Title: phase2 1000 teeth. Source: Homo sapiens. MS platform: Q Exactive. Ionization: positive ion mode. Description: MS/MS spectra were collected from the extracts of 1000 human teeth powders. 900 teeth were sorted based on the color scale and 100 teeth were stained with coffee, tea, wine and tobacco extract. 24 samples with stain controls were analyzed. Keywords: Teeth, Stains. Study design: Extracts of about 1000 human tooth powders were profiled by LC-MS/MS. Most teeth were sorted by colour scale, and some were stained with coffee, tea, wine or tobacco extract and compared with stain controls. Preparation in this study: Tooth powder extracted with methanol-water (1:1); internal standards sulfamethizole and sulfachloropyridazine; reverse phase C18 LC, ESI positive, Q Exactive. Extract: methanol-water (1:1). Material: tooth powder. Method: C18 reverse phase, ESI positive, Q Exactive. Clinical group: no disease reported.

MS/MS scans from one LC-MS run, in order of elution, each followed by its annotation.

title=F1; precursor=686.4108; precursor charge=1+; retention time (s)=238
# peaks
399.2377[21] C21H35O7+
355.2116[25] C19H31O6+
311.1849[69] C17H27O5+
267.1589[51] C15H23O4+
223.1329[21] C13H19O3+
205.1224[29] C13H17O2+
177.1124[14] C8H17O4+
161.0961[72] C11H13O+
135.0804[57] C9H11O+
133.0859[60] C6H13O3+
133.0649[14] C9H9O+
121.0648[17] C8H9O+
89.0597[100] C4H9O2+
87.0441[14] C4H7O2+
END
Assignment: C35H60NO12+; most likely C35H56O12 as [M+NH4]+. No structure assigned. Estimated probability 0.96.
Candidates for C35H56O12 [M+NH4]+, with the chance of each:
- 18% CC(C)(c1ccc(OCCOCCOCCOCCOCCO)cc1)c1ccc(OCCOCCOCCOCCOCCO)cc1
- 7% CC(C)(c1ccc(OCCOCCOCCOCCO)cc1)c1ccc(OCCOCCOCCOCCOCCOCCO)cc1 (in silico)
- 75% something else

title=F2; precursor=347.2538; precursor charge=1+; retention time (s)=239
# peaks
330.1647[27]
285.2170[60] C15H29N2O3+ (C2H6O2 lost)
273.1808[32] C13H25N2O4+ (C4H10O lost)
255.1703[7]
229.1912[7] C12H25N2O2+
229.1547[9] C11H21N2O3+
211.1441[8]
185.1649[100] C10H21N2O+
168.1384[77] C10H18NO+
127.0212[7]
126.1278[6] C8H16N+
126.0913[8] C7H12NO+
112.0757[12] C6H10NO+
98.0965[15] C6H12N+
END
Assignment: C17H35N2O5+; most likely C17H34N2O5 as [M+H]+. No structure assigned. Estimated probability 0.99.

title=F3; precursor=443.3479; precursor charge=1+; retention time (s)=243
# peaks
443.3481[100] C24H47N2O5+ (precursor)
425.3376[2] C24H45N2O4+ (H2O lost)
383.2907[17] C21H39N2O4+ (C3H8O lost)
357.3113[2] C20H41N2O3+ (C4H6O2 lost)
313.2845[19] C18H37N2O2+
271.2379[8] C15H31N2O2+
253.2273[3] C15H29N2O+
212.1646[7] C12H22NO2+
146.1539[3] C8H20NO+
142.1591[32] C9H20N+
129.0546[3] C6H9O3+
113.0597[30] C6H9O2+
100.1121[16] C6H14N+
86.0965[2] C5H12N+
END
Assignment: Ion formula C24H47N2O5+; adduct and structure open. Estimated probability 0.94.

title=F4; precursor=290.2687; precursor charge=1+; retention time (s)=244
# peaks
290.2689[100] C16H36NO3+ (precursor)
272.2587[2] C16H34NO2+ (H2O lost)
259.1205[2]
242.2481[33] C15H32NO+ (CH4O2 lost)
122.0814[6] C4H12NO3+
118.0863[3] C5H12NO2+
113.0598[3] C6H9O2+
88.0758[6] C4H10NO+
END
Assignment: C16H36NO3+; most likely C16H35NO3 as [M+H]+. No structure assigned. Class: Organonitrogen compounds. Estimated probability 0.78.
Candidates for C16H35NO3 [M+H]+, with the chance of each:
- 46% N,N-bis(2-hydroxyethyl)dodecan-1-amine oxide, CCCCCCCCCCCC[N+]([O-])(CCO)CCO
- 54% something else

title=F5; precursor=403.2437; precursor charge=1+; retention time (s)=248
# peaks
301.2119[10] C15H29N2O4+
257.1860[19] C13H25N2O3+
255.1704[31] C13H23N2O3+
211.1445[4] C11H19N2O2+
185.1650[4] C10H21N2O+
168.1384[24] C10H18NO+
129.0547[100] C6H9O3+
113.0598[47] C6H9O2+
88.0394[5] C3H6NO2+
END
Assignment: C19H35N2O7+; most likely C19H34N2O7 as [M+H]+. No structure assigned. Class: Carboxylic acids and derivatives. Estimated probability 0.98.

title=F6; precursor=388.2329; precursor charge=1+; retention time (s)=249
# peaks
339.1806[16] C18H27O6+ (CH7NO lost)
209.1175[5] C12H17O3+
207.1018[5] C12H15O3+
189.0911[7] C12H13O2+
165.0912[19] C10H13O2+
145.0860[39] C7H13O3+
121.0649[39] C8H9O+
113.0598[100] C6H9O2+
101.0598[16] C5H9O2+
93.0700[6] C7H9+
END
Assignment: Best ion formula, uncertain: C19H34NO7+. Estimated probability 0.64.
Candidates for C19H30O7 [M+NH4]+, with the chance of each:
- 8% CCOC(=O)CCOCCOCCOCCOCCOc1ccccc1
- 3% c1ccc(OCCOCCOCCOCCOCCOCC2CO2)cc1
- 89% something else

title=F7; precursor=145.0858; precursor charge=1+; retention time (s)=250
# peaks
145.0859[15] C7H13O3+ (precursor)
121.9662[7]
117.0699[4]
113.0598[100] C6H9O2+ (CH4O lost)
99.0442[6] C5H7O2+ (C2H6O lost)
END
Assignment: C7H13O3+; most likely C7H12O3 as [M+H]+. No structure assigned. Estimated probability 0.91.

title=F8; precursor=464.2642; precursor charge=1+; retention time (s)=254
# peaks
265.1432[10] C15H21O4+
223.1330[22] C13H19O3+
179.1067[30] C11H15O2+
135.0804[100] C9H11O+
131.0703[39] C6H11O3+
113.0597[7] C6H9O2+
107.0491[5] C7H7O+
END
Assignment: C25H38NO7+; most likely C25H34O7 as [M+NH4]+. No structure assigned. Class: Benzene and substituted derivatives. Estimated probability 0.99.

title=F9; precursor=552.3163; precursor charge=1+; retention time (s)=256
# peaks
311.1847[8] C17H27O5+
309.1693[68] C17H25O5+
291.1588[6] C17H23O4+
267.1589[44] C15H23O4+
265.1433[37] C15H21O4+
223.1330[100] C13H19O3+
205.1223[7] C13H17O2+
179.1067[6] C11H15O2+
161.0962[17] C11H13O+
135.0804[63] C9H11O+
133.0859[14] C6H13O3+
131.0703[76] C6H11O3+
113.0597[31] C6H9O2+
89.0598[16] C4H9O2+
END
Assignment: C29H46NO9+; most likely C29H42O9 as [M+NH4]+. No structure assigned. Estimated probability 0.95.

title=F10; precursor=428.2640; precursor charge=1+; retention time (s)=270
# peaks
393.2273[18] C22H33O6+ (H2O + NH3 lost)
379.2117[9] C21H31O6+ (CH7NO lost)
361.2012[27] C21H29O5+ (CH9NO2 lost)
255.1379[23]
187.1118[34] C13H15O+
161.0962[19] C11H13O+
145.0860[42] C7H13O3+
145.0658[7] C10H9O+
133.0860[8] C6H13O3+
113.0597[100] C6H9O2+
101.0597[27] C5H9O2+
89.0598[10] C4H9O2+
87.0441[8] C4H7O2+
85.0649[76] C5H9O+
END
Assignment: C22H38NO7+; most likely C22H34O7 as [M+NH4]+. No structure assigned. Estimated probability 0.91.

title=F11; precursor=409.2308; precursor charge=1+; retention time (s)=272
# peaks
409.2311[100] C19H34N2NaO6+ (precursor)
365.2415[5] C18H34N2NaO4+ (CO2 lost)
323.1940[33] C15H28N2NaO4+ (C4H6O2 lost)
321.2148[4] C16H30N2NaO3+ (C3H4O3 lost)
255.1707[1] C13H23N2O3+
113.0597[19] C6H9O2+
END
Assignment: C19H34N2NaO6+; most likely C19H34N2O6 as [M+Na]+. No structure assigned. Estimated probability 0.95.

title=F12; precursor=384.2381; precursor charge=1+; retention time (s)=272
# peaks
349.2011[20] C20H29O5+ (H2O + NH3 lost)
335.1852[16] C19H27O5+ (CH7NO lost)
317.1747[50] C19H25O4+ (CH9NO2 lost)
255.1379[62] C17H19O2+
231.1382[6]
229.1224[11]
187.1118[22] C13H15O+
185.0962[5] C13H13O+
161.0962[22] C11H13O+
159.0805[8] C11H11O+
145.0648[10] C10H9O+
113.0597[89] C6H9O2+
101.0598[26] C5H9O2+
85.0649[100] C5H9O+
END
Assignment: Best ion formula, uncertain: C20H34NO6+. Estimated probability 0.84.

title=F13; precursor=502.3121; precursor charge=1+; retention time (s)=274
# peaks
485.2859[32] C24H41N2O8+ (NH3 lost)
317.2070[9] C15H29N2O5+
273.1807[14] C13H25N2O4+
257.1383[16] C13H21O5+
255.1703[100] C13H23N2O3+
229.1912[13] C12H25N2O2+
213.1122[18] C11H17O4+
212.1646[9] C12H22NO2+
195.1017[9] C11H15O3+
142.1591[7] C9H20N+
141.0910[6] C8H13O2+
123.0804[16] C8H11O+
113.0597[91] C6H9O2+
88.0394[6] C3H6NO2+
END
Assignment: Ion formula C24H44N3O8+; adduct and structure open. Estimated probability 0.94.

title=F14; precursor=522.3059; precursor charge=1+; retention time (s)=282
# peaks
339.1803[7] C18H27O6+
323.1859[6] C18H27O5+
223.1329[57] C13H19O3+
179.1066[100] C11H15O2+
161.0961[13] C11H13O+
145.0859[25] C7H13O3+
135.0803[70] C9H11O+
113.0596[62] C6H9O2+
107.0491[5] C7H7O+
101.0597[8] C5H9O2+
END
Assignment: C28H44NO8+; most likely C28H40O8 as [M+NH4]+. No structure assigned. Class: Benzene and substituted derivatives. Estimated probability 0.96.

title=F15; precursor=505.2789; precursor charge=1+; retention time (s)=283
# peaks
323.1851[6] C18H27O5+
223.1329[93] C13H19O3+
205.1223[5] C13H17O2+
179.1066[35] C11H15O2+
161.0961[11] C11H13O+
145.0859[19] C7H13O3+
135.0803[100] C9H11O+
113.0596[32] C6H9O2+
107.0491[8] C7H7O+
101.0597[4] C5H9O2+
END
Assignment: Ion formula C28H41O8+; adduct and structure open. Another ion of the same compound would help confirm this. Estimated probability 0.97.

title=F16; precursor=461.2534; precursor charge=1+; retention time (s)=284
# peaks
223.1329[30] C13H19O3+
179.1066[100] C11H15O2+
145.0859[45] C7H13O3+
135.0803[90] C9H11O+
113.0596[37] C6H9O2+
107.0491[9] C7H7O+
END
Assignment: Best ion formula, uncertain: C26H37O7+. Estimated probability 0.77.
Candidates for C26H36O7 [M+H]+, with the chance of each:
- 14% CCCC(=O)OCC(O)COc1ccc(C(C)(C)c2ccc(OCC(O)COC)cc2)cc1 (in silico)
- 86% something else

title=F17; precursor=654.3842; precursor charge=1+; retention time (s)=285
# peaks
355.2115[47] C19H31O6+
323.1851[94] C18H27O5+
291.1586[27] C17H23O4+
229.1223[40] C15H17O2+
205.1223[24] C13H17O2+
161.0961[51] C11H13O+
147.0804[8] C10H11O+
145.0859[39] C7H13O3+
135.0803[29] C9H11O+
133.0859[27] C6H13O3+
133.0648[9] C9H9O+
113.0597[100] C6H9O2+
101.0597[25] C5H9O2+
89.0597[37] C4H9O2+
END
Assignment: C34H56NO11+; most likely C34H52O11 as [M+NH4]+. No structure assigned. Estimated probability 0.94.

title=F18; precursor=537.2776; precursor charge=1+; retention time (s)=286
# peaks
537.2784[100] C25H42N2NaO9+ (precursor)
493.2895[2] C24H42N2NaO7+ (CO2 lost)
451.2416[42] C21H36N2NaO7+ (C4H6O2 lost)
449.2622[5] C22H38N2NaO6+ (C3H4O3 lost)
277.1521[5] C13H22N2NaO3+
197.0785[7] C8H14NaO4+
113.0597[13] C6H9O2+
END
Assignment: C25H42N2NaO9+; most likely C25H42N2O9 as [M+Na]+. No structure assigned. Class: Carboxylic acids and derivatives. Estimated probability 0.94.

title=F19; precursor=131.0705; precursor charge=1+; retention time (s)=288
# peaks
113.9639[7]
113.0598[100] C6H9O2+ (H2O lost)
88.0043[7]
87.0442[83] C4H7O2+ (C2H4O lost)
87.0042[16]
86.0603[4]
END
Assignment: C6H11O3+; most likely C6H10O3 as [M+H]+. No structure assigned. Estimated probability 0.95.
Candidates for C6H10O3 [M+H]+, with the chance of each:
- 35% (Hydroxyethyl)methacrylate, C=C(C)C(=O)OCCO
- 65% something else

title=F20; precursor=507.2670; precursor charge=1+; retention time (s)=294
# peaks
507.2678[100] C24H40N2NaO8+ (precursor)
463.2773[2] C23H40N2NaO6+ (CO2 lost)
421.2308[20] C20H34N2NaO6+ (C4H6O2 lost)
419.2514[3] C21H36N2NaO5+ (C3H4O3 lost)
407.2154[24] C19H32N2NaO6+
381.1996[11] C17H30N2NaO6+
337.2095[6] C16H30N2NaO4+
321.1783[18] C15H26N2NaO4+
319.1990[3] C16H28N2NaO3+
277.1521[2] C13H22N2NaO3+
251.1729[12] C12H24N2NaO2+
212.1645[2] C12H22NO2+
127.0753[6] C7H11O2+
113.0597[17] C6H9O2+
END
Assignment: C24H40N2NaO8+; most likely C24H40N2O8 as [M+Na]+. No structure assigned. Class: Carboxylic acids and derivatives. Estimated probability 0.91.

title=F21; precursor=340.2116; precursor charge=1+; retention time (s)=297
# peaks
323.2582[26]
323.1857[47] C18H27O5+ (NH3 lost)
322.2748[17]
305.2476[44]
291.1592[44] C17H23O4+ (CH7NO lost)
233.1176[9]
229.1227[71] C15H17O2+
161.0964[18] C11H13O+
147.0807[10] C10H11O+
145.0862[9] C7H13O3+
135.0806[29] C9H11O+
123.1170[8] C9H15+
113.0599[100] C6H9O2+
101.0599[62] C5H9O2+
END
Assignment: C18H30NO5+; most likely C18H26O5 as [M+NH4]+. No structure assigned. Estimated probability 0.94.

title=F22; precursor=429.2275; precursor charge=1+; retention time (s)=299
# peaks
223.1330[21] C13H19O3+
135.0804[19] C9H11O+
113.0597[100] C6H9O2+
END
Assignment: C25H33O6+; most likely C25H32O6 as [M+H]+. No structure assigned. Class: Benzene and substituted derivatives. Estimated probability 0.97.
Candidates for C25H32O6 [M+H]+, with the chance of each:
- 15% C=C(C)C(=O)OCCOc1ccc(C(C)(C)c2ccc(OCCOCCO)cc2)cc1 (in silico)
- 85% something else

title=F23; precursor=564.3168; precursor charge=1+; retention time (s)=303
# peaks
323.1852[16] C18H27O5+
265.1433[49] C15H21O4+
247.1328[19] C15H19O3+
229.1224[8] C15H17O2+
223.1329[7] C13H19O3+
205.1223[5] C13H17O2+
189.0910[4] C12H13O2+
179.1067[11] C11H15O2+
161.0961[8] C11H13O+
145.0859[40] C7H13O3+
135.0804[24] C9H11O+
131.0703[55] C6H11O3+
113.0597[100] C6H9O2+
101.0597[7] C5H9O2+
END
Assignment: C30H46NO9+; most likely C30H42O9 as [M+NH4]+. No structure assigned. Estimated probability 0.98.

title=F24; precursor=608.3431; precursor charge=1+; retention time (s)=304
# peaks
323.1851[37] C18H27O5+
309.1691[25] C17H25O5+
291.1586[32] C17H23O4+
233.1172[6] C14H17O3+
229.1223[38] C15H17O2+
223.1329[7] C13H19O3+
203.1065[7] C13H15O2+
189.0909[7] C12H13O2+
161.0961[11] C11H13O+
147.0803[6] C10H11O+
145.0859[31] C7H13O3+
135.0803[19] C9H11O+
113.0596[100] C6H9O2+
101.0597[18] C5H9O2+
END
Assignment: C32H50NO10+; most likely C32H46O10 as [M+NH4]+. No structure assigned. Class: Benzene and substituted derivatives. Estimated probability 0.95.

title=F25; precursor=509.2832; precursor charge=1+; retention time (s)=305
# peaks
509.2835[100] C24H42N2NaO8+ (precursor)
465.2937[2] C23H42N2NaO6+ (CO2 lost)
423.2467[25] C20H36N2NaO6+ (C4H6O2 lost)
421.2677[3] C21H38N2NaO5+ (C3H4O3 lost)
407.2154[13] C19H32N2NaO6+
363.2264[1] C18H32N2NaO4+
321.1783[11] C15H26N2NaO4+
319.1992[2] C16H28N2NaO3+
277.1522[2] C13H22N2NaO3+
129.0910[26] C7H13O2+
113.0597[10] C6H9O2+
END
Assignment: C24H42N2NaO8+; most likely C24H42N2O8 as [M+Na]+. No structure assigned. Class: Carboxylic acids and derivatives. Estimated probability 0.90.

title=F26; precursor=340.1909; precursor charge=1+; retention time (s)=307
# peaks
340.1911[100] C21H26NO3+ (precursor)
255.1020[4] C16H15O3+ (C5H11N lost)
227.1070[8] C15H15O2+
179.1306[50] C11H17NO+•
164.1071[7] C10H14NO+
161.0599[33] C10H9O2+
138.0915[11] C8H12NO+
135.0441[4] C8H7O2+
131.0492[45] C9H7O+
123.1169[4] C9H15+
112.0758[78] C6H10NO+
103.0543[6] C8H7+
86.0966[10] C5H12N+
84.0810[8] C5H10N+
END
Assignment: Ion formula C21H26NO3+; adduct and structure open. Class: Benzodioxoles. Estimated probability 0.99.

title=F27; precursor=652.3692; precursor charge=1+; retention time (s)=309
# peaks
353.1960[48] C19H29O6+
323.1852[38] C18H27O5+
291.1588[16] C17H23O4+
279.1588[29] C16H23O4+
267.1589[58] C15H23O4+
229.1223[19] C15H17O2+
161.0962[24] C11H13O+
145.0860[24] C7H13O3+
135.0804[24] C9H11O+
133.0859[14] C6H13O3+
131.0703[44] C6H11O3+
113.0597[100] C6H9O2+
101.0597[12] C5H9O2+
89.0597[11] C4H9O2+
END
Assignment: C34H54NO11+; most likely C34H50O11 as [M+NH4]+. No structure assigned. Class: Benzene and substituted derivatives. Estimated probability 0.98.

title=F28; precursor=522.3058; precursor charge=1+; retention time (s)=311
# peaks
473.2533[7] C27H37O7+ (CH7NO lost)
339.1803[7] C18H27O6+
323.1852[10] C18H27O5+
279.1588[7] C16H23O4+
229.1222[6] C15H17O2+
223.1329[100] C13H19O3+
189.0910[6] C12H13O2+
179.1066[83] C11H15O2+
161.0961[8] C11H13O+
145.0859[21] C7H13O3+
135.0804[41] C9H11O+
131.0703[6] C6H11O3+
113.0597[44] C6H9O2+
101.0597[6] C5H9O2+
END
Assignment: C28H44NO8+; most likely C28H40O8 as [M+NH4]+. No structure assigned. Class: Benzene and substituted derivatives. Estimated probability 0.97.

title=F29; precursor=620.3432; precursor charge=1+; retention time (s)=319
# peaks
353.1958[21] C19H29O6+
291.1586[73] C17H23O4+
267.1588[26] C15H23O4+
205.1223[5] C13H17O2+
161.0961[11] C11H13O+
135.0803[10] C9H11O+
133.0859[5] C6H13O3+
131.0703[20] C6H11O3+
113.0596[100] C6H9O2+
END
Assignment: C33H50NO10+; most likely C33H46O10 as [M+NH4]+. No structure assigned. Class: Benzene and substituted derivatives. Estimated probability 0.90.

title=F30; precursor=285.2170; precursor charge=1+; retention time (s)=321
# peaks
285.2169[6] C15H29N2O3+ (precursor)
211.1441[4] C11H19N2O2+ (C4H10O lost)
185.1649[100] C10H21N2O+
168.1384[62] C10H18NO+
151.1118[5] C10H15O+
140.1434[5] C9H18N+
126.1277[8] C8H16N+
126.0913[7] C7H12NO+
123.1168[5] C9H15+
112.1121[16] C7H14N+
112.0757[17] C6H10NO+
98.0965[9] C6H12N+
98.0601[5] C5H8NO+
83.0857[8] C6H11+
END
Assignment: C15H29N2O3+; most likely C15H28N2O3 as [M+H]+. No structure assigned. Estimated probability 0.97.

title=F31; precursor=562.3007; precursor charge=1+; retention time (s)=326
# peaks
513.2482[7] C29H37O8+ (CH7NO lost)
307.1535[5] C17H23O5+
279.1587[5] C16H23O4+
263.1276[23] C15H19O4+
201.0908[4] C13H13O2+
161.0961[4] C11H13O+
145.0859[27] C7H13O3+
135.0803[9] C9H11O+
129.0545[100] C6H9O3+
113.0596[24] C6H9O2+
END
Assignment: C30H44NO9+; most likely C30H40O9 as [M+NH4]+. No structure assigned. Class: Benzene and substituted derivatives. Estimated probability 0.99.

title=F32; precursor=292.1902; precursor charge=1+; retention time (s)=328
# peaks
292.1906[100] C17H26NO3+ (precursor)
180.0657[41] C9H10NO3+
162.0551[6] C9H8NO2+
136.0758[32] C8H10NO+
108.0808[2] C7H10N+
95.0492[4] C6H7O+
END
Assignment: C17H26NO3+; most likely C17H25NO3 as [M+H]+. No structure assigned. Class: Benzene and substituted derivatives. Estimated probability 0.97.
Candidates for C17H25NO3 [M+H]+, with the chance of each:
- 14% octyl 4-acetamidobenzoate, CCCCCCCCOC(=O)c1ccc(NC(C)=O)cc1 (in silico)
- 5% CCCCCCCCOC(=O)c1ccc(N(C)C=O)cc1 (in silico)
- 81% something else

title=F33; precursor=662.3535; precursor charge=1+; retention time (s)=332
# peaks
351.1804[6] C19H27O6+
335.1852[7] C19H27O5+
291.1588[16] C17H23O4+
205.1223[5] C13H17O2+
161.0962[12] C11H13O+
135.0804[9] C9H11O+
129.0546[30] C6H9O3+
113.0597[100] C6H9O2+
89.0598[4] C4H9O2+
END
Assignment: C35H52NO11+; most likely C35H48O11 as [M+NH4]+. No structure assigned. Class: Benzene and substituted derivatives. Estimated probability 0.98.
